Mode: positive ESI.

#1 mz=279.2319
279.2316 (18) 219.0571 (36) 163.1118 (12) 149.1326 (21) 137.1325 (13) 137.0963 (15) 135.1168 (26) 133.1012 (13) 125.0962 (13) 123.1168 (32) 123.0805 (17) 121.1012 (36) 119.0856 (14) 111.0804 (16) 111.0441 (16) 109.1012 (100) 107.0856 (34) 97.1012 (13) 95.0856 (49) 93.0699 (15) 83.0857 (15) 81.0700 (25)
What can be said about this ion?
Composition C18H31O2+; not identified further. Estimated probability 1.00. RT = 579 s

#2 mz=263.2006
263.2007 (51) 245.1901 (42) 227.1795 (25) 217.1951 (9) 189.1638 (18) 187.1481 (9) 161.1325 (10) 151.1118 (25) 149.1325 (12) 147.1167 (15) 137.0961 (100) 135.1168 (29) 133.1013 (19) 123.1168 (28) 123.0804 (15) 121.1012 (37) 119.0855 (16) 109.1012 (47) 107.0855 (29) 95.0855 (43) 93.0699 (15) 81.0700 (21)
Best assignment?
Composition C17H27O2+; not identified further. Possibly formed in the source. Estimated probability 0.99. RT = 581 s

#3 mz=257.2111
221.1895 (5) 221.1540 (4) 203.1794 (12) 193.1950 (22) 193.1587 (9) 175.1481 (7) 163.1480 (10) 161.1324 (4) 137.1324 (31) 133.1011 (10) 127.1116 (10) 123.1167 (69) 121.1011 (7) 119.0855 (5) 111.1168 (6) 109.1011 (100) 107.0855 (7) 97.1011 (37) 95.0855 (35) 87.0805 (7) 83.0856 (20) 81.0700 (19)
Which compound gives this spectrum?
Ion C15H29O3+, likely [M+H]+ of C15H28O3; structure open. Estimated probability 0.92. RT = 582 s

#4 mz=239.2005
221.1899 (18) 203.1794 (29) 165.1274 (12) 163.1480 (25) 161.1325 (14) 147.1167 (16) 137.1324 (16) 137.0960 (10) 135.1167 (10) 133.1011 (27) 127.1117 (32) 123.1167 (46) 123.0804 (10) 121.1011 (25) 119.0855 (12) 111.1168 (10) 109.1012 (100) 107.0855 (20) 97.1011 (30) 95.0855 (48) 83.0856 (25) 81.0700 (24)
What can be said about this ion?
Ion C15H27O2+, likely [M+H]+ of C15H26O2; structure open. Estimated probability 0.71. RT = 583 s

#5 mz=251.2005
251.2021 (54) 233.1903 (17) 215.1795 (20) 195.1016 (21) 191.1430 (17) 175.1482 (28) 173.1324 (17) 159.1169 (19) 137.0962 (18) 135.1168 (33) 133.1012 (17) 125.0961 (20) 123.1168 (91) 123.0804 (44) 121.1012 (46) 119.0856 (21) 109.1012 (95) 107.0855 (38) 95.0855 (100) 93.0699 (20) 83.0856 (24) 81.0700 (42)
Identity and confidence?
Composition C16H27O2+; not identified further. Estimated probability 1.00. RT = 583 s

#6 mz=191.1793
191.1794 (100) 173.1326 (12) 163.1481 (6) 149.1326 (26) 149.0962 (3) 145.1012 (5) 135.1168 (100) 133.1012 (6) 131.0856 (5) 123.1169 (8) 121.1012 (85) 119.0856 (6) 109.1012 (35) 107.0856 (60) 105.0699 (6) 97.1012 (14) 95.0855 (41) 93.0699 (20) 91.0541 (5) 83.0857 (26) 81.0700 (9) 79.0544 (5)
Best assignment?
Composition C14H23+; not identified further. Estimated probability 1.00. RT = 584 s

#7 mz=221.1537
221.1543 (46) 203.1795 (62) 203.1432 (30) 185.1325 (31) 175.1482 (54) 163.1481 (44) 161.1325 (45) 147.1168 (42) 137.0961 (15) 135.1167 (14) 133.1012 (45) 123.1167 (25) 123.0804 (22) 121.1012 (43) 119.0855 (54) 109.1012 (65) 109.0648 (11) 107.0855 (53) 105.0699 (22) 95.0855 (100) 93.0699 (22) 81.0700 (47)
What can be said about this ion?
Composition C14H21O2+; not identified further. Estimated probability 1.00. RT = 585 s

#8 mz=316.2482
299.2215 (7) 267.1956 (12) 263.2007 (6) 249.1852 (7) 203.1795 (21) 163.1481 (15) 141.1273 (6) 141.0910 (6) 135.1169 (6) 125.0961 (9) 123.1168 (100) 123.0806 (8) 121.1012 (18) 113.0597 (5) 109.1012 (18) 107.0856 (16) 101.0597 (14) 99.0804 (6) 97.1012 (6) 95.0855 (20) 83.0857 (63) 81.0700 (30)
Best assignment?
Composition C17H34NO4+; not identified further. Estimated probability 1.00. RT = 587 s

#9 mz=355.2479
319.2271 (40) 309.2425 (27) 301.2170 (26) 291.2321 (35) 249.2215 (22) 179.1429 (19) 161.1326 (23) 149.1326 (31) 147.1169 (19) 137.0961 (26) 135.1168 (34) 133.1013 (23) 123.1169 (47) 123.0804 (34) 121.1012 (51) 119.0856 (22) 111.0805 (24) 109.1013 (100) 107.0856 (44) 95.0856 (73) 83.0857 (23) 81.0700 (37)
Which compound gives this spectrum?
Ion C20H35O5+, likely [M+H]+ of C20H34O5; structure open. Estimated probability 0.77. RT = 589 s

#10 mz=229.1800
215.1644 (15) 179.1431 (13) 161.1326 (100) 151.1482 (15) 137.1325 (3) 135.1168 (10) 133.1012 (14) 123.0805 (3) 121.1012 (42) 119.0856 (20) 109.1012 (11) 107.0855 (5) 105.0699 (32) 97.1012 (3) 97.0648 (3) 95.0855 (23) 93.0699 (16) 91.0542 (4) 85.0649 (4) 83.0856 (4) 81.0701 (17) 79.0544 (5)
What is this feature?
Ion C13H25O3+, likely [M+H]+ of C13H24O3; structure open. Estimated probability 0.97. RT = 589 s.
Ranked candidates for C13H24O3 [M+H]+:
- methyl 11-oxododecanoate, COC(=O)CCCCCCCCCC(C)=O, p=34%
- none of these, p=66%

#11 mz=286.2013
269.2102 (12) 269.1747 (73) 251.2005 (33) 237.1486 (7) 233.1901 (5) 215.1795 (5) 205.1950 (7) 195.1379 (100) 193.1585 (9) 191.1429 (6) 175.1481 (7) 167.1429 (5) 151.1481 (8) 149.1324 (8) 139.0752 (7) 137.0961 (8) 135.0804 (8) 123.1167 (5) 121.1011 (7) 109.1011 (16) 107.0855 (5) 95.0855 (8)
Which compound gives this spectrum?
Ion C15H28NO4+, likely [M+NH4]+ of C15H24O4; structure open. Estimated probability 0.96. RT = 591 s

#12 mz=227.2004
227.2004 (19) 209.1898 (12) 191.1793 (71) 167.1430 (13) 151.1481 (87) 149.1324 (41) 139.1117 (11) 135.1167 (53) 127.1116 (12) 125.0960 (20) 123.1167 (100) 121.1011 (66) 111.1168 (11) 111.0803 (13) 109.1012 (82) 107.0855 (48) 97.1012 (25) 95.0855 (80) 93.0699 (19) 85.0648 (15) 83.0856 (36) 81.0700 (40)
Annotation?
Composition C14H27O2+; not identified further. Estimated probability 1.00. RT = 592 s

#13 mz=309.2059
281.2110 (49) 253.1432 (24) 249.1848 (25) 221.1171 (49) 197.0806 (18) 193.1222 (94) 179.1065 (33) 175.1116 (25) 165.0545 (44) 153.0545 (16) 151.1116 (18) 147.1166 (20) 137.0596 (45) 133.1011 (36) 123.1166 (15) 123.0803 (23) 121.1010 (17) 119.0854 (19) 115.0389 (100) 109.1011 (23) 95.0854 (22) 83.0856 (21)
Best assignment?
Composition C18H29O4+; not identified further. Estimated probability 1.00. RT = 593 s

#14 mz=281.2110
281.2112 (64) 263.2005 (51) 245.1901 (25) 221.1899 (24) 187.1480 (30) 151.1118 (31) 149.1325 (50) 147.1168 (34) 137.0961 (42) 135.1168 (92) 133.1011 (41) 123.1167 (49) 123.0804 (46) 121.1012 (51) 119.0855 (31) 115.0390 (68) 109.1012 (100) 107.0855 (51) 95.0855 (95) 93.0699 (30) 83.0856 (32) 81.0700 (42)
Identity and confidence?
Composition C17H29O3+; not identified further. Estimated probability 1.00. Possibly an in-source product of scan 13. RT = 594 s

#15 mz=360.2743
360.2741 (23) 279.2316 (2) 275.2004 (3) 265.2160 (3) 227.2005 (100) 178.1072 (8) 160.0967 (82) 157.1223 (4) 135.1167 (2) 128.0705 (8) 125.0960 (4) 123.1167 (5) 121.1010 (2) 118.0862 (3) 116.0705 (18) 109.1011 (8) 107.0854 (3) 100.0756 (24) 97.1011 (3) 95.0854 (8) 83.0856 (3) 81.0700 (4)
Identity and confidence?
Composition C19H38NO5+; not identified further. Estimated probability 0.98. RT = 594 s

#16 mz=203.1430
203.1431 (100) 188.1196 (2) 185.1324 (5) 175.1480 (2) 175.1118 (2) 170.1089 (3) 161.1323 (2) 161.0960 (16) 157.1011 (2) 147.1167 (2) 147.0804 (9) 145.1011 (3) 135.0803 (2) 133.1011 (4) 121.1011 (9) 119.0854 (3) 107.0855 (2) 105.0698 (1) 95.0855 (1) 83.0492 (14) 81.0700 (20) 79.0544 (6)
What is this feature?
Composition C14H19O+; not identified further. Estimated probability 1.00. RT = 595 s

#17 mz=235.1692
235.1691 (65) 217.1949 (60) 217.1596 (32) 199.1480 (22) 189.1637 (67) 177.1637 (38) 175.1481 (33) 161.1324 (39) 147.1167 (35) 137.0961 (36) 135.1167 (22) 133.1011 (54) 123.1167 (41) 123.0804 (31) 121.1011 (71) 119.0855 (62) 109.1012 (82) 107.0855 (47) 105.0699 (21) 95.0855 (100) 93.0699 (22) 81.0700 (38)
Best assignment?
Composition C15H23O2+; not identified further. Estimated probability 1.00. RT = 600 s

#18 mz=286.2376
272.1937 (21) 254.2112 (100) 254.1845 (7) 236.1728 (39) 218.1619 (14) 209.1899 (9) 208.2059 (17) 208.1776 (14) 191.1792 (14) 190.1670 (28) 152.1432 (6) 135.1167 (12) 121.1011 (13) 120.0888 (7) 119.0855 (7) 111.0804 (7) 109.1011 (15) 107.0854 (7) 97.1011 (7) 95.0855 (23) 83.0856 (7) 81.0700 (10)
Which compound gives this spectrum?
Ion C16H32NO3+, likely [M+H]+ of C16H31NO3; structure open. Estimated probability 0.94. RT = 601 s

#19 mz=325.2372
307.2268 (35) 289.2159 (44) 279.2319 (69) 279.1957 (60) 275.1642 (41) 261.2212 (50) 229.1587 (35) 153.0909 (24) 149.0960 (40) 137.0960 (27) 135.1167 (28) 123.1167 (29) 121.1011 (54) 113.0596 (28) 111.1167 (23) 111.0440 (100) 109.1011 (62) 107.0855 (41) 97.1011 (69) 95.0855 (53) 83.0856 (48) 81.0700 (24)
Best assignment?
Composition C19H33O4+; not identified further. Estimated probability 1.00. RT = 602 s

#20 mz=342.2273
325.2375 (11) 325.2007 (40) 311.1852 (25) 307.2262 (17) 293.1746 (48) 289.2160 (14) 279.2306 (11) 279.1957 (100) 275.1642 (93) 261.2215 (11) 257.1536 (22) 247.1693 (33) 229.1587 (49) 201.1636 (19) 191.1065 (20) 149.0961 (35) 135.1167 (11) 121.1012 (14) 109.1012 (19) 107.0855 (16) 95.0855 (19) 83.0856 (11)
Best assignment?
Ion C18H32NO5+, likely [M+NH4]+ of C18H28O5; structure open. Estimated probability 0.99. RT = 602 s

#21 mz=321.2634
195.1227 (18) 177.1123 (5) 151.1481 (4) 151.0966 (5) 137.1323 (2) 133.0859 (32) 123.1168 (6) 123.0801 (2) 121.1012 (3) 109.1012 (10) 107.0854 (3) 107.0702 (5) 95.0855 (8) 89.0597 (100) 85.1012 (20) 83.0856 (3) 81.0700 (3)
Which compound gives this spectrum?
Ion C17H37O5+, likely [M+H]+ of C17H36O5; structure open. Class: Organooxygen compounds. Estimated probability 0.98. RT = 603 s.
Ranked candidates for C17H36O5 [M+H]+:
- 2-[2-[2-(2-nonoxyethoxy)ethoxy]ethoxy]ethanol, CCCCCCCCCOCCOCCOCCOCCO, p=49%
- 2-[2-[2-[2-(7-methyloctoxy)ethoxy]ethoxy]ethoxy]ethanol, CC(C)CCCCCCOCCOCCOCCOCCO, p=4%
- 2-[2-[2-[2-(2-methyloctoxy)ethoxy]ethoxy]ethoxy]ethanol, CCCCCCC(C)COCCOCCOCCOCCO, p=4%
- 2-[2-[2-[2-(3-methyloctoxy)ethoxy]ethoxy]ethoxy]ethanol, CCCCCC(C)CCOCCOCCOCCOCCO, p=4%
- 2-[2-[2-[2-(6-methyloctoxy)ethoxy]ethoxy]ethoxy]ethanol, CCC(C)CCCCCOCCOCCOCCOCCO, p=3%
- none of these, p=36%

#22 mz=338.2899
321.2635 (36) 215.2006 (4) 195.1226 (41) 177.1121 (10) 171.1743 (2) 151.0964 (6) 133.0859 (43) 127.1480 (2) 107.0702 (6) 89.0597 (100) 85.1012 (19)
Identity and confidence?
Ion C17H40NO5+, likely [M+NH4]+ of C17H36O5; structure open. Estimated probability 1.00. RT = 603 s.
Ranked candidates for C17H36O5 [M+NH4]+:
- 2-[2-[2-(2-nonoxyethoxy)ethoxy]ethoxy]ethanol, CCCCCCCCCOCCOCCOCCOCCO, p=34%
- 2-[2-[2-[2-(7-methyloctoxy)ethoxy]ethoxy]ethoxy]ethanol, CC(C)CCCCCCOCCOCCOCCOCCO, p=6%
- none of these, p=60%

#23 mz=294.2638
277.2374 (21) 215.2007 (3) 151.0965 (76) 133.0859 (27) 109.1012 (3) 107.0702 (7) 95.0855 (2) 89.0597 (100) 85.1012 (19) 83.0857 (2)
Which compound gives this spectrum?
Ion C15H36NO4+, likely [M+NH4]+ of C15H32O4; structure open. Class: Organooxygen compounds. Estimated probability 0.99. RT = 604 s.
Ranked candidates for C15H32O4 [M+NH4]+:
- 2-[2-(2-nonoxyethoxy)ethoxy]ethanol, CCCCCCCCCOCCOCCOCCO, p=45%
- 2-[2-[2-(7-methyloctoxy)ethoxy]ethoxy]ethanol, CC(C)CCCCCCOCCOCCOCCO, p=4%
- none of these, p=51%

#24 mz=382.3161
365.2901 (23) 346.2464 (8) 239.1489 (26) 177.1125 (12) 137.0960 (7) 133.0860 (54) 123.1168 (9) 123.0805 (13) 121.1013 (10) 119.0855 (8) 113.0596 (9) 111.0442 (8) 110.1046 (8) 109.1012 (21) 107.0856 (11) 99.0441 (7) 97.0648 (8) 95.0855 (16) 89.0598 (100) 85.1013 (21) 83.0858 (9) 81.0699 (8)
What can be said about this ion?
Ion C19H44NO6+, likely [M+NH4]+ of C19H40O6; structure open. Estimated probability 0.96. RT = 604 s.
Ranked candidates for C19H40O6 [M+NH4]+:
- 3,6,9,12,15-Pentaoxatetracosan-1-ol, CCCCCCCCCOCCOCCOCCOCCOCCO, p=32%
- none of these, p=68%

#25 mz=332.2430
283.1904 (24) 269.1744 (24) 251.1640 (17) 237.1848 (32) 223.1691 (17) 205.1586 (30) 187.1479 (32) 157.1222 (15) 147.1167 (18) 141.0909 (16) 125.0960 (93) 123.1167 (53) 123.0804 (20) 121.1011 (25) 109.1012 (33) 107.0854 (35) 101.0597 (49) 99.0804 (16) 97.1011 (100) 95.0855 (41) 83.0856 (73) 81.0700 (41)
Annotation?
Composition C17H34NO5+; not identified further. Estimated probability 1.00. RT = 604 s

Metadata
Source given for the study: environmental samples
Instrument: Q Exactive
Preparation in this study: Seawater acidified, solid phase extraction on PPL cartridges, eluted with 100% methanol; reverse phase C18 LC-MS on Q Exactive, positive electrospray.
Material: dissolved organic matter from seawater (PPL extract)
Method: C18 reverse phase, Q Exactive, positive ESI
Extract: solid phase extraction (PPL), methanol
Title: Lab ETNP 2017 and 2018
